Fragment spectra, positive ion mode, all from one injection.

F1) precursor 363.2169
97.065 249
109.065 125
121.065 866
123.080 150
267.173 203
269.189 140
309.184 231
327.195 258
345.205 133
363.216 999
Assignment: Level 2: Hydrocortisone | C21H30O5 | [M+H]+ | C1CC2C(C(O)CC3(C)C2CCC3(O)C(=O)CO)C2(C)CCC(=O)C=C12. Class: Steroids and steroid derivatives. RT 192 s.
Peaks:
  97.065 C6H9O+
  109.065 C7H9O+
  121.065 C8H9O+
  123.080 C8H11O+
  267.173 C19H23O+
  269.189 C19H25O+
  309.184 C21H25O2+
  327.195 C21H27O3+
  345.205 C21H29O4+
  363.216 C21H31O5+ (precursor)

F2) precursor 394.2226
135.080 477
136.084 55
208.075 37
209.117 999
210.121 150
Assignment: [M+NH4]+ of C21H28O6: Bisphenol A bis(2,3-dihydroxypropyl) ether, CC(C)(c1ccc(OCC(O)CO)cc1)c1ccc(OCC(O)CO)cc1. Likely class: Benzene and substituted derivatives. (p = 0.90). RT 200 s.
Peaks:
  135.080 C9H11O+
  209.117 C12H17O3+
Chance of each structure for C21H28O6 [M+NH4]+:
  Bisphenol A bis(2,3-dihydroxypropyl) ether, CC(C)(c1ccc(OCC(O)CO)cc1)c1ccc(OCC(O)CO)cc1, p=0.90
  other, p=0.10

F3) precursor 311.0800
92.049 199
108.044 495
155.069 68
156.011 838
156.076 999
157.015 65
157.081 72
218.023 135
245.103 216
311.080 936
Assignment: [M+H]+ of Sulfadimethoxine (C12H14N4O4S); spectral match. COc1cc(NS(=O)(=O)c2ccc(N)cc2)nc(OC)n1 Ambiguous: Sulfadoxine (COc1ncnc(NS(=O)(=O)c2ccc(N)cc2)c1OC) fits too. Compound class: Benzenoids > Benzene and substituted derivatives. RT 177 s.
Peaks:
  92.049 C6H6N+
  108.044 C6H6NO+
  156.011 C6H6NO2S+
  156.076 C6H10N3O2+
  218.023 C6H8N3O4S+
  245.103 C12H13N4O2+
  311.080 C12H15N4O4S+ (precursor)

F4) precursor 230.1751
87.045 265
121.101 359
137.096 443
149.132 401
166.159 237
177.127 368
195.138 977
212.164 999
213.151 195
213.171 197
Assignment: Ion formula C12H24NO3+; adduct and structure open. (p = 1.00). RT 196 s.
Peaks:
  87.045 C4H7O2+
  121.101 C9H13+
  137.096 C9H13O+
  149.132 C11H17+
  166.159 C11H20N+
  177.127 C12H17O+
  195.138 C12H19O2+
  212.164 C12H22NO2+

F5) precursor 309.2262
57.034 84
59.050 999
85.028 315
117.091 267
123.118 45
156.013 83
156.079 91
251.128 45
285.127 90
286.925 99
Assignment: C15H32O6, [M+H]+: PPG (5) or an isomer (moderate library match). CC(O)COC(C)COC(C)COC(C)COC(C)CO. Belongs to Organic oxygen compounds > Organooxygen compounds. RT 171 s.
Peaks:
  57.034 C3H5O+
  59.050 C3H7O+
  117.091 C6H13O2+

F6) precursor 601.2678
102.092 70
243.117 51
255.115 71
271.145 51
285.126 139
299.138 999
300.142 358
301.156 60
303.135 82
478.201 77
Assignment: C33H37N4O7+; most likely C33H36N4O7 as [M+H]+. No structure assigned. Likely class: Tetrapyrroles and derivatives. (p = 0.94). RT 198 s.
Peaks:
  102.092 C5H12NO+
  243.117 C19H15+
  255.115 C20H15+
  271.145 C16H19N2O2+
  285.126 C21H17O+
  299.138 C17H19N2O3+
  301.156 C17H21N2O3+
  303.135 C16H19N2O4+
  478.201 C31H28NO4+

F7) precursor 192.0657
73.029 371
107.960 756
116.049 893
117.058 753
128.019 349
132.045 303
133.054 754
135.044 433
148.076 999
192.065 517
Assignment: C10H10NO3+; most likely C10H9NO3 as [M+H]+. No structure assigned. Likely class: Indoles and derivatives. (p = 0.90). RT 197 s.
Peaks:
  73.029 C3H5O2+
  116.049 C8H6N+
  117.058 C8H7N+•
  132.045 C8H6NO+
  135.044 C8H7O2+
  148.076 C9H10NO+
  192.065 C10H10NO3+ (precursor)

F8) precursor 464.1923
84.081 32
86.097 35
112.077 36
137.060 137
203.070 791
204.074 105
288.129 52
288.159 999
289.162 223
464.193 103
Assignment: C23H30NO9+; most likely C23H29NO9 as [M+H]+. No structure assigned. Likely class: Organooxygen compounds. (p = 0.97). RT 186 s.
Peaks:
  137.060 C8H9O2+
  203.070 C12H11O3+
  288.129 C9H22NO9+
  288.159 C17H22NO3+
  464.193 C23H30NO9+ (precursor)
Chance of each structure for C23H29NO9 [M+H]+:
  COc1cc(C=CC=CC(=O)N2CCCCC2)ccc1OC1OC(C(=O)O)C(O)C(O)C1O (in silico), p=0.21
  COc1ccc(C=CC=CC(=O)N2CCCCC2)cc1OC1OC(C(=O)O)C(O)C(O)C1O (in silico), p=0.03
  other, p=0.76

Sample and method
Organism or sample type: Homo sapiens
Instrument: Q Exactive
Preparation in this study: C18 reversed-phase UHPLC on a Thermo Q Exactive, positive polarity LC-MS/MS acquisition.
Method: C18 RP-UHPLC, positive mode, Q Exactive
Material: blood plasma
Title: ONR HumanStudy
